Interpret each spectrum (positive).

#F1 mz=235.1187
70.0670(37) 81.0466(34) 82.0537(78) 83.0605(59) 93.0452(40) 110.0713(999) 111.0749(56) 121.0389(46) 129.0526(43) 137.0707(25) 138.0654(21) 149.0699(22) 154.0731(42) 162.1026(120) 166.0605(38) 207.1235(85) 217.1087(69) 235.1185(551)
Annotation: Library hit: Cyclo(his-pro); C11H14N4O2; [M+H]+; O=C1NC(Cc2cnc[nH]2)C(=O)N2CCCC12. Stereochemistry is not determined. Retention 20 s.
Peak assignments: 83.0605 = C4H7N2+ (loss of C7H8N2O2) | 93.0452 = C5H5N2+ (loss of C6H10N2O2) | 110.0713 = C5H8N3+ (loss of C6H7NO2) | 121.0389 = C6H5N2O+ (loss of C5H10N2O) | 137.0707 = C7H9N2O+ (loss of C4H6N2O) | 138.0654 = C6H8N3O+ (loss of C5H7NO) | 149.0699 = C8H9N2O+ (loss of C3H6N2O) | 162.1026 = C9H12N3+ (loss of C2H3NO2) | 166.0605 = C7H8N3O2+ (loss of C4H7N) | 207.1235 = C10H15N4O+ (loss of CO) | 217.1087 = C11H13N4O+ (loss of H2O) | 235.1185 = C11H15N4O2+ (precursor)

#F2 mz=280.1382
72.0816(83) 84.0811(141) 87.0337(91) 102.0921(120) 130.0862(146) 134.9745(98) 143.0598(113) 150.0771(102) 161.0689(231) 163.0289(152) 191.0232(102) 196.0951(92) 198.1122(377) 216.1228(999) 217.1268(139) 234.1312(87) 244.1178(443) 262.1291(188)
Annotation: Ion C11H22NO7+, likely [M+H]+ of C11H21NO7; structure open. Class: Carboxylic acids and derivatives. Estimated probability 0.95. Retention 21 s.
Peak assignments: 72.0816 = C4H10N+ | 84.0811 = C5H10N+ (loss of C6H12O7) | 102.0921 = C5H12NO+ (loss of C6H10O6) | 130.0862 = C6H12NO2+ (loss of C5H10O5) | 198.1122 = C10H16NO3+ (loss of CH6O4) | 216.1228 = C10H18NO4+ (loss of CH2O2 + H2O) | 244.1178 = C11H18NO5+ (loss of 2 H2O) | 262.1291 = C11H20NO6+ (loss of H2O)
Structure candidates for C11H21NO7 [M+H]+, most likely first: CC(C)C(NCC(=O)C(O)C(O)C(O)CO)C(=O)O: 0.22 | N-(1-Deoxy-1-fructosyl)valine, CC(C)C(NCC1(O)OC(CO)C(O)C1O)C(=O)O: 0.20 | N-(1-deoxy-fructopyranos-1-yl)-valine betaine, CC(C)C(NCC1(O)OCC(O)C(O)C1O)C(=O)O: 0.19 | CC(C)C(NC(C=O)C(O)C(O)C(O)CO)C(=O)O: 0.08 | none of these: 0.31

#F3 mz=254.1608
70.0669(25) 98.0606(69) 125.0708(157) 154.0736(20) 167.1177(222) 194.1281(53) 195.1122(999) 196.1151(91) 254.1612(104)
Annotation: Ion formula C11H20N5O2+; adduct and structure open. Estimated probability 1.00. Retention 22 s.
Peak assignments: 98.0606 = C5H8NO+ (loss of C6H12N4O) | 125.0708 = C6H9N2O+ (loss of C5H11N3O) | 167.1177 = C9H15N2O+ (loss of C2H5N3O) | 194.1281 = C10H16N3O+ (loss of CH4N2O) | 195.1122 = C10H15N2O2+ (loss of CH5N3) | 254.1612 = C11H20N5O2+ (precursor)

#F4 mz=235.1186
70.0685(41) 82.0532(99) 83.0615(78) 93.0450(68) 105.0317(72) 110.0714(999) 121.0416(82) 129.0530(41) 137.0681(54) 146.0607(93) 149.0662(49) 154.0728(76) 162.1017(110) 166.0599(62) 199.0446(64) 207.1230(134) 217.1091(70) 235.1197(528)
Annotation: C11H14N4O2, [M+H]+: Cyclo(his-pro) or an isomer (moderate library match). O=C1NC(Cc2cnc[nH]2)C(=O)N2CCCC12. Retention 23 s.
Peak assignments: 93.0450 = C5H5N2+ (loss of C6H10N2O2) | 110.0714 = C5H8N3+ (loss of C6H7NO2) | 162.1017 = C9H12N3+ (loss of C2H3NO2) | 166.0599 = C7H8N3O2+ (loss of C4H7N) | 207.1230 = C10H15N4O+ (loss of CO) | 217.1091 = C11H13N4O+ (loss of H2O) | 235.1197 = C11H15N4O2+ (precursor)

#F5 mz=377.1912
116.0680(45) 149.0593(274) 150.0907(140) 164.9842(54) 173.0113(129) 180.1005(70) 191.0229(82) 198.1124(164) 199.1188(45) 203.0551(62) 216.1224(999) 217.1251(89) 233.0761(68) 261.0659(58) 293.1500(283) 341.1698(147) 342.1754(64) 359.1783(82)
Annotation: Ion C16H29N2O8+, likely [M+H]+ of C16H28N2O8; structure open. Estimated probability 0.95. Retention 31 s.
Peak assignments: 149.0593 = C9H9O2+ | 150.0907 = C9H12NO+ | 180.1005 = C10H14NO2+ (loss of C6H15NO6) | 198.1124 = C10H16NO3+ (loss of C6H13NO5) | 203.0551 = C8H11O6+ (loss of C8H18N2O2) | 216.1224 = C10H18NO4+ (loss of C6H11NO4) | 233.0761 = C8H13N2O6+ (loss of C8H16O2) | 293.1500 = C15H21N2O4+ (loss of CH8O4) | 341.1698 = C16H25N2O6+ (loss of 2 H2O)
Structure candidates for C16H28N2O8 [M+H]+, most likely first: CC(C)C(NCC(=O)C(O)C(O)C(O)CO)C(=O)N1CCCC1C(=O)O (in silico): 0.14 | none of these: 0.86

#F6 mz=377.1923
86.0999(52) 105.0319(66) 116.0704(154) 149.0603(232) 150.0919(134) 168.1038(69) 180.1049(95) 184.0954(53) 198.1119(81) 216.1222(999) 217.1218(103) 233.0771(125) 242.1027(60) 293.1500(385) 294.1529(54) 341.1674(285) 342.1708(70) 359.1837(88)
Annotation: Ion C16H29N2O8+, likely [M+H]+ of C16H28N2O8; structure open. Estimated probability 0.97. Retention 41 s.
Peak assignments: 116.0704 = C5H10NO2+ | 149.0603 = C9H9O2+ | 150.0919 = C9H12NO+ | 184.0954 = C9H14NO3+ (loss of C7H15NO5) | 198.1119 = C10H16NO3+ (loss of C6H13NO5) | 216.1222 = C10H18NO4+ (loss of C6H11NO4) | 217.1218 = C14H17O2+ (loss of C2H12N2O6) | 233.0771 = C8H13N2O6+ (loss of C8H16O2) | 242.1027 = C11H16NO5+ (loss of C5H13NO3) | 293.1500 = C15H21N2O4+ (loss of CH8O4)
Structure candidates for C16H28N2O8 [M+H]+, most likely first: CC(C)C(NCC(=O)C(O)C(O)C(O)CO)C(=O)N1CCCC1C(=O)O (in silico): 0.14 | none of these: 0.86

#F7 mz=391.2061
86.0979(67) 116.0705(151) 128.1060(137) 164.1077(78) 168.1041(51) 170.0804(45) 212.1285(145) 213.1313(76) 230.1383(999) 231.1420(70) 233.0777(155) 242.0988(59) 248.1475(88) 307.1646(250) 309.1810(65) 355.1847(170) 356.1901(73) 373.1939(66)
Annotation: Ion C17H31N2O8+, likely [M+H]+ of C17H30N2O8; structure open. Estimated probability 0.92. Retention 81 s.
Peak assignments: 116.0705 = C5H10NO2+ | 128.1060 = C7H14NO+ | 164.1077 = C10H14NO+ | 170.0804 = C8H12NO3+ | 212.1285 = C11H18NO3+ (loss of C6H13NO5) | 230.1383 = C11H20NO4+ (loss of C6H11NO4) | 233.0777 = C8H13N2O6+ (loss of C9H18O2) | 248.1475 = C11H22NO5+ (loss of C6H9NO3) | 307.1646 = C16H23N2O4+ (loss of CH8O4) | 309.1810 = C16H25N2O4+ (loss of CH6O4) | 355.1847 = C17H27N2O6+ (loss of 2 H2O) | 373.1939 = C17H29N2O7+ (loss of H2O)
Structure candidates for C17H30N2O8 [M+H]+, most likely first: CC(C)CC(NCC(=O)C(O)C(O)C(O)CO)C(=O)N1CCCC1C(=O)O (in silico): 0.17 | CCC(C)C(NCC(=O)C(O)C(O)C(O)CO)C(=O)N1CCCC1C(=O)O (in silico): 0.03 | none of these: 0.80

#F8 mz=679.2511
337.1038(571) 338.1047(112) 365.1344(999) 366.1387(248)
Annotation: Not annotated. Retention 144 s.

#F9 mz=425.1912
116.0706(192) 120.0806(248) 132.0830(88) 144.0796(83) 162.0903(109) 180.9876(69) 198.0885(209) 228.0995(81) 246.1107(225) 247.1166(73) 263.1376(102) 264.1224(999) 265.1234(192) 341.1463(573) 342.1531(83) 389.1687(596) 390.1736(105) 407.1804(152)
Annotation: Ion C20H29N2O8+, likely [M+H]+ of C20H28N2O8; structure open. Class: Carboxylic acids and derivatives. Estimated probability 0.98. Retention 162 s.
Peak assignments: 116.0706 = C5H10NO2+ | 120.0806 = C8H10N+ | 144.0796 = C10H10N+ | 162.0903 = C10H12NO+ | 198.0885 = C10H14O4+• | 246.1107 = C14H16NO3+ (loss of C6H13NO5) | 263.1376 = C14H19N2O3+ (loss of C6H10O5) | 264.1224 = C14H18NO4+ (loss of C6H11NO4) | 341.1463 = C16H23NO7+• | 342.1531 = C16H24NO7+ (loss of C4H5NO) | 389.1687 = C20H25N2O6+ (loss of 2 H2O) | 407.1804 = C20H27N2O7+ (loss of H2O)
Structure candidates for C20H28N2O8 [M+H]+, most likely first: O=C(CNC(Cc1ccccc1)C(=O)N1CCCC1C(=O)O)C(O)C(O)C(O)CO (in silico): 0.19 | O=C(O)C1CCCN1C(=O)C(Cc1ccccc1)NCC1(O)OC(CO)C(O)C1O (in silico): 0.04 | none of these: 0.77

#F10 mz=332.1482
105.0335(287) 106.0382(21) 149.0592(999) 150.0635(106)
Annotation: C18H18O5, seen as [M+NH4]+; assigned to Diethylene glycol dibenzoate, O=C(OCCOCCOC(=O)c1ccccc1)c1ccccc1. Estimated probability 0.97. Retention 170 s.
Peak assignments: 105.0335 = C7H5O+ benzoyl | 149.0592 = C9H9O2+ (*CCOC(=O)c1ccccc1)
Structure candidates for C18H18O5 [M+NH4]+, most likely first: Diethylene glycol dibenzoate, O=C(OCCOCCOC(=O)c1ccccc1)c1ccccc1: 0.97 | none of these: 0.03

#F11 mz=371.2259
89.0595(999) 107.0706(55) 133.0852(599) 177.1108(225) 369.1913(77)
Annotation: C16H34O9, seen as [M+H]+; assigned to Octaethylene glycol, OCCOCCOCCOCCOCCOCCOCCOCCO. Class: Organooxygen compounds. Estimated probability 0.92. Retention 170 s.
Peak assignments: 89.0595 = C4H9O2+ (*CCOCCO) | 107.0706 = C4H11O3+ (*OCCOCCO) | 133.0852 = C6H13O3+ (*CCOCCOCCO) | 177.1108 = C8H17O4+ (*CCOCCOCCOCCO)
Structure candidates for C16H34O9 [M+H]+, most likely first: Octaethylene glycol, OCCOCCOCCOCCOCCOCCOCCOCCO: 0.92 | none of these: 0.08

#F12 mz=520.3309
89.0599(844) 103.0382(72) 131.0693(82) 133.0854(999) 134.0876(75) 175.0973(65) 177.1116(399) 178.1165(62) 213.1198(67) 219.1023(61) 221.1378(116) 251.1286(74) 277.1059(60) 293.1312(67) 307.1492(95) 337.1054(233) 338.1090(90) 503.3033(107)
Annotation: C22H46O12, seen as [M+NH4]+; assigned to undecaethylene glycol, OCCOCCOCCOCCOCCOCCOCCOCCOCCOCCOCCO. Estimated probability 0.93. Retention 195 s.
Peak assignments: 89.0599 = C4H9O2+ (*CCOCCO) | 103.0382 = C4H7O3+ | 131.0693 = C6H11O3+ | 133.0854 = C6H13O3+ (*CCOCCOCCO) | 177.1116 = C8H17O4+ (*CCOCCOCCOCCO) | 219.1023 = C13H15O3+ | 221.1378 = C10H21O5+ (*CCOCCOCCOCCOCCO) | 251.1286 = C14H19O4+ | 277.1059 = C15H17O5+ | 503.3033 = C22H47O12+ (loss of NH3)
Structure candidates for C22H46O12 [M+NH4]+, most likely first: undecaethylene glycol, OCCOCCOCCOCCOCCOCCOCCOCCOCCOCCOCCO: 0.93 | none of these: 0.07

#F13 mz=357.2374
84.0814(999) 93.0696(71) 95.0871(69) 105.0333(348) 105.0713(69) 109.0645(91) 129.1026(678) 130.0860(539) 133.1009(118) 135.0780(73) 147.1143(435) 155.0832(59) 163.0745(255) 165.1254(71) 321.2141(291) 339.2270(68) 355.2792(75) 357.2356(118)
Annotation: Ion C18H33N2O5+, likely [M+H]+ of C18H32N2O5; structure open. Estimated probability 0.95. Retention 247 s.
Peak assignments: 84.0814 = C5H10N+ | 93.0696 = C7H9+ | 105.0333 = C7H5O+ | 109.0645 = C7H9O+ | 129.1026 = C6H13N2O+ | 130.0860 = C6H12NO2+ | 133.1009 = C10H13+ | 163.0745 = C10H11O2+ (loss of C8H22N2O3) | 339.2270 = C18H31N2O4+ (loss of H2O) | 357.2356 = C18H33N2O5+ (precursor)

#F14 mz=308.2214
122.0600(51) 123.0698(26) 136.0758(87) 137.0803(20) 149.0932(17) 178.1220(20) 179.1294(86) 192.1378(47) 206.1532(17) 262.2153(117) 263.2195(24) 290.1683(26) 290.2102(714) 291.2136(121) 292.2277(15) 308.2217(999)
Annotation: Ion C18H30NO3+, likely [M+H]+ of C18H29NO3; structure open. Estimated probability 0.98. Retention 256 s.
Peak assignments: 122.0600 = C7H8NO+ (loss of C11H22O2) | 136.0758 = C8H10NO+ (loss of C10H20O2) | 179.1294 = C11H17NO+• | 192.1378 = C12H18NO+ (loss of C6H12O2) | 262.2153 = C17H28NO+ (loss of CH2O2) | 290.2102 = C18H28NO2+ (loss of H2O) | 308.2217 = C18H30NO3+ (precursor)

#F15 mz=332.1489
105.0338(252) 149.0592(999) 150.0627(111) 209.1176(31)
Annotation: C18H18O5, seen as [M+NH4]+; assigned to Diethylene glycol dibenzoate, O=C(OCCOCCOC(=O)c1ccccc1)c1ccccc1. Estimated probability 0.97. Retention 259 s.
Peak assignments: 105.0338 = C7H5O+ benzoyl | 149.0592 = C9H9O2+ (*CCOC(=O)c1ccccc1)
Structure candidates for C18H18O5 [M+NH4]+, most likely first: Diethylene glycol dibenzoate, O=C(OCCOCCOC(=O)c1ccccc1)c1ccccc1: 0.97 | none of these: 0.03

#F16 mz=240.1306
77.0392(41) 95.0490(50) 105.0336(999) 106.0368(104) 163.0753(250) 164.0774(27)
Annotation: No annotation. Retention 268 s.

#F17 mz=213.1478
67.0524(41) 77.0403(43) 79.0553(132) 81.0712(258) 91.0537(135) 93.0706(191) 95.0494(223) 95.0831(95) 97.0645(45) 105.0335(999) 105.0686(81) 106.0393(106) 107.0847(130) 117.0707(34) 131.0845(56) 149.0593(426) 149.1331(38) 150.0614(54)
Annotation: Ion formula C12H21O3+; adduct and structure open. Another ion of the same compound would help confirm this. Estimated probability 0.93. Retention 283 s.
Peak assignments: 91.0537 = C7H7+ (loss of C5H14O3) | 93.0706 = C7H9+ (loss of C5H12O3) | 95.0494 = C6H7O+ (loss of C6H14O2) | 97.0645 = C6H9O+ (loss of C6H12O2) | 105.0335 = C7H5O+ (loss of C5H16O2) | 107.0847 = C8H11+ (loss of C4H10O3) | 131.0845 = C10H11+ (loss of C2H10O3)

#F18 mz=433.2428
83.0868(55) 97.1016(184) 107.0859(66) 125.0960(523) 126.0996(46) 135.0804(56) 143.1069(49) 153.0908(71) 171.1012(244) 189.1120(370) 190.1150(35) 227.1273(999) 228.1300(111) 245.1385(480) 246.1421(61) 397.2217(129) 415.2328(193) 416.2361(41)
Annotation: Tentative composition C21H37O9+. Retention 292 s.
Peak assignments: 97.1016 = C7H13+ | 107.0859 = C8H11+ | 125.0960 = C8H13O+ | 135.0804 = C9H11O+ | 143.1069 = C8H15O2+ | 153.0908 = C9H13O2+ | 171.1012 = C9H15O3+ | 189.1120 = C9H17O4+ | 227.1273 = C12H19O4+ | 245.1385 = C12H21O5+ (loss of C9H16O4) | 397.2217 = C21H33O7+ (loss of 2 H2O) | 415.2328 = C21H35O8+ (loss of H2O)

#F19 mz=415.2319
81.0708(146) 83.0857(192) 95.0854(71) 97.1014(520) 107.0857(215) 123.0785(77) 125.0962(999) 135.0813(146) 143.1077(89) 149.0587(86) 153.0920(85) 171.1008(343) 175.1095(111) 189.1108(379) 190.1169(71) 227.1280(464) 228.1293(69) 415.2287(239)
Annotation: Ion formula C21H35O8+; adduct and structure open. Estimated probability 0.94. Retention 294 s.
Peak assignments: 83.0857 = C6H11+ | 95.0854 = C7H11+ | 97.1014 = C7H13+ | 107.0857 = C8H11+ | 125.0962 = C8H13O+ | 149.0587 = C9H9O2+ | 171.1008 = C9H15O3+ | 189.1108 = C9H17O4+ | 227.1280 = C12H19O4+ (loss of C9H16O4) | 415.2287 = C21H35O8+ (precursor)

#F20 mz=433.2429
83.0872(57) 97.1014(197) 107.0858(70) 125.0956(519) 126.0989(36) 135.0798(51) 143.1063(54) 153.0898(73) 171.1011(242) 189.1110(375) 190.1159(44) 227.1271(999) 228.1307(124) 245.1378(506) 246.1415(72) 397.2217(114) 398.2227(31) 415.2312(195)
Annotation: Tentative composition C21H37O9+. Retention 294 s.
Peak assignments: 97.1014 = C7H13+ | 107.0858 = C8H11+ | 125.0956 = C8H13O+ | 135.0798 = C9H11O+ | 143.1063 = C8H15O2+ | 153.0898 = C9H13O2+ | 171.1011 = C9H15O3+ | 189.1110 = C9H17O4+ | 227.1271 = C12H19O4+ | 245.1378 = C12H21O5+ (loss of C9H16O4) | 397.2217 = C21H33O7+ (loss of 2 H2O) | 415.2312 = C21H35O8+ (loss of H2O)

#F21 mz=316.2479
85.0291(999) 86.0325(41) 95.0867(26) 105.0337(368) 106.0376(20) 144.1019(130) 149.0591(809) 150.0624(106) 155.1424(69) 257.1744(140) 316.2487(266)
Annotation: acylcarnitine; CAR 10:0; C17H33NO4; [M+H]+. Retention 299 s.
Peak assignments: 85.0291 = C4H5O2+ | 105.0337 = C7H5O+ | 144.1019 = C7H14NO2+ (loss of C10H20O2) | 149.0591 = C9H9O2+ (loss of C8H25NO2) | 155.1424 = C10H19O+ (loss of C7H15NO3) | 257.1744 = C14H25O4+ (loss of C3H9N) | 316.2487 = C17H34NO4+ (precursor)

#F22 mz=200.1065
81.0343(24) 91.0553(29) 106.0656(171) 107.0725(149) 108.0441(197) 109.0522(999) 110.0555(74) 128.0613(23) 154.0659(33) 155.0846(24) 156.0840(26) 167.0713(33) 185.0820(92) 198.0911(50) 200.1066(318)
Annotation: Ion C13H14NO+, likely [M+H]+ of C13H13NO; structure open. Class: Benzene and substituted derivatives. Estimated probability 0.98. Retention 307 s.
Peak assignments: 106.0656 = C7H8N+ (loss of C6H6O) | 107.0725 = C7H9N+• | 108.0441 = C6H6NO+ (loss of C7H8) | 109.0522 = C6H7NO+• | 200.1066 = C13H14NO+ (precursor)

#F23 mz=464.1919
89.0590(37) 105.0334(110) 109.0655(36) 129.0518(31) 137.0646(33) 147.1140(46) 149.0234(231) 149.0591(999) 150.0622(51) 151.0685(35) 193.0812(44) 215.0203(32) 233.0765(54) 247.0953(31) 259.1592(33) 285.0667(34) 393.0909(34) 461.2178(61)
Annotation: Ion C23H30NO9+, likely [M+NH4]+ of C23H26O9; structure open. Estimated probability 0.94. Retention 310 s.
Peak assignments: 105.0334 = C7H5O+ | 149.0234 = C8H5O3+ | 149.0591 = C9H9O2+
Structure candidates for C23H26O9 [M+NH4]+, most likely first: O=C(OCCOCCOC(=O)c1ccccc1C(=O)OCCOCCO)c1ccccc1 (in silico): 0.23 | none of these: 0.77

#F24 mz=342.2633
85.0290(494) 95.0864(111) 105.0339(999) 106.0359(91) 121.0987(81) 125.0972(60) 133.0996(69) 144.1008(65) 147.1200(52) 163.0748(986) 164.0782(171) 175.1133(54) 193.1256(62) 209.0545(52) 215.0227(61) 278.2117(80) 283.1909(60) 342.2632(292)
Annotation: Level 3: CAR 12:1 | C19H35NO4 | [M+H]+. The chain is known only by its carbons and double bonds. Retention 327 s.
Peak assignments: 85.0290 = C4H5O2+ | 105.0339 = C7H5O+ | 144.1008 = C7H14NO2+ (loss of C12H22O2) | 163.0748 = C10H11O2+ (loss of C9H25NO2) | 278.2117 = C17H28NO2+ (loss of C2H8O2) | 283.1909 = C16H27O4+ (loss of C3H9N) | 342.2632 = C19H36NO4+ (precursor)

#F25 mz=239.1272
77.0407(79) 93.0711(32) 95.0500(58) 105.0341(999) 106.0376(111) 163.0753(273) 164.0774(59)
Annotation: Ion C13H19O4+, likely [M+H]+ of C13H18O4; structure open. Estimated probability 1.00. Retention 327 s.
Peak assignments: 105.0341 = C7H5O+ (loss of C6H14O3) | 163.0753 = C10H11O2+ (loss of C3H8O2)
Structure candidates for C13H18O4 [M+H]+, most likely first: 1-(2-hydroxypropoxy)propan-2-yl benzoate, CC(O)COCC(C)OC(=O)c1ccccc1: 0.12 | 3-(3-hydroxypropoxy)propyl benzoate, O=C(OCCCOCCCO)c1ccccc1: 0.09 | 2-(2-hydroxypropoxy)propyl benzoate, CC(O)COC(C)COC(=O)c1ccccc1: 0.08 | 1-(1-hydroxypropan-2-yloxy)propan-2-yl benzoate, CC(CO)OCC(C)OC(=O)c1ccccc1: 0.05 | 2-(1-hydroxypropan-2-yloxy)propyl benzoate, CC(CO)OC(C)COC(=O)c1ccccc1: 0.04 | none of these: 0.62

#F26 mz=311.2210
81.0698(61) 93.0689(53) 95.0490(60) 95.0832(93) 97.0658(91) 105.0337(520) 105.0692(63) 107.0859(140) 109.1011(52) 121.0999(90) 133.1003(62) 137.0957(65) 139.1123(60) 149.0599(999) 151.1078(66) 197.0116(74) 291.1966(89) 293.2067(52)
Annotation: Ion formula C18H31O4+; adduct and structure open. Estimated probability 0.99. Retention 335 s.
Peak assignments: 81.0698 = C6H9+ | 93.0689 = C7H9+ | 95.0490 = C6H7O+ | 105.0337 = C7H5O+ | 105.0692 = C8H9+ | 107.0859 = C8H11+ | 109.1011 = C8H13+ | 133.1003 = C10H13+ (loss of C8H18O4) | 137.0957 = C9H13O+ (loss of C9H18O3) | 139.1123 = C9H15O+ (loss of C9H16O3) | 149.0599 = C9H9O2+ (loss of C9H22O2)

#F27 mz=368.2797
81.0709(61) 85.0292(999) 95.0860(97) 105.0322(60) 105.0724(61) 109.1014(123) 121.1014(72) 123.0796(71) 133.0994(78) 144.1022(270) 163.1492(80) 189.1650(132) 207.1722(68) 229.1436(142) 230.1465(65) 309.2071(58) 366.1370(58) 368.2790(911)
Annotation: acylcarnitine; CAR 14:2; C21H37NO4; [M+H]+. Retention 338 s.
Peak assignments: 85.0292 = C4H5O2+ | 95.0860 = C7H11+ | 109.1014 = C8H13+ | 121.1014 = C9H13+ | 123.0796 = C8H11O+ | 144.1022 = C7H14NO2+ | 229.1436 = C12H21O4+ (loss of C9H17N) | 309.2071 = C18H29O4+ (loss of C3H9N) | 368.2790 = C21H38NO4+ (precursor)

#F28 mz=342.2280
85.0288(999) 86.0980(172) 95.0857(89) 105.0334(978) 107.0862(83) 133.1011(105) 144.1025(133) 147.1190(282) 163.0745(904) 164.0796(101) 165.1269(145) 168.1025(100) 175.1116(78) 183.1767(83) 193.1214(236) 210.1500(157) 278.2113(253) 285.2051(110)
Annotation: Level 3: CAR 11:2;O | C18H31NO5 | [M+H]+. Only the carbons, unsaturation and extra oxygens of the chain are known. Retention 344 s.
Peak assignments: 85.0288 = C4H5O2+ | 95.0857 = C7H11+ | 105.0334 = C7H5O+ | 107.0862 = C8H11+ | 133.1011 = C10H13+ | 144.1025 = C7H14NO2+ (loss of C11H18O3) | 163.0745 = C10H11O2+ (loss of C8H21NO3) | 165.1269 = C11H17O+ (loss of C7H15NO4) | 168.1025 = C9H14NO2+ (loss of C9H18O3) | 175.1116 = C12H15O+ (loss of C6H17NO4) | 193.1214 = C12H17O2+ (loss of C6H15NO3) | 278.2113 = C17H28NO2+ (loss of CH2O2 + H2O) | 285.2051 = C16H29O4+ (loss of C2H3NO)

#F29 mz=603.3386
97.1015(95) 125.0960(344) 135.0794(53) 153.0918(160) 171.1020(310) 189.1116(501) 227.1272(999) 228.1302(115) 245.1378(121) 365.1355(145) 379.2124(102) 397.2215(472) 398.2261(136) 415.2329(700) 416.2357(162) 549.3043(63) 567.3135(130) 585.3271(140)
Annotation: Tentative composition C30H51O12+. Retention 351 s.
Peak assignments: 97.1015 = C7H13+ | 125.0960 = C8H13O+ | 135.0794 = C9H11O+ | 171.1020 = C9H15O3+ | 189.1116 = C9H17O4+ | 227.1272 = C12H19O4+ | 245.1378 = C12H21O5+ | 379.2124 = C21H31O6+ | 397.2215 = C21H33O7+ | 415.2329 = C21H35O8+ (loss of C9H16O4) | 549.3043 = C30H45O9+ (loss of 3 H2O) | 567.3135 = C30H47O10+ (loss of 2 H2O) | 585.3271 = C30H49O11+ (loss of H2O)

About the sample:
Source: Homo sapiens
Mass spectrometer: maXis
Preparation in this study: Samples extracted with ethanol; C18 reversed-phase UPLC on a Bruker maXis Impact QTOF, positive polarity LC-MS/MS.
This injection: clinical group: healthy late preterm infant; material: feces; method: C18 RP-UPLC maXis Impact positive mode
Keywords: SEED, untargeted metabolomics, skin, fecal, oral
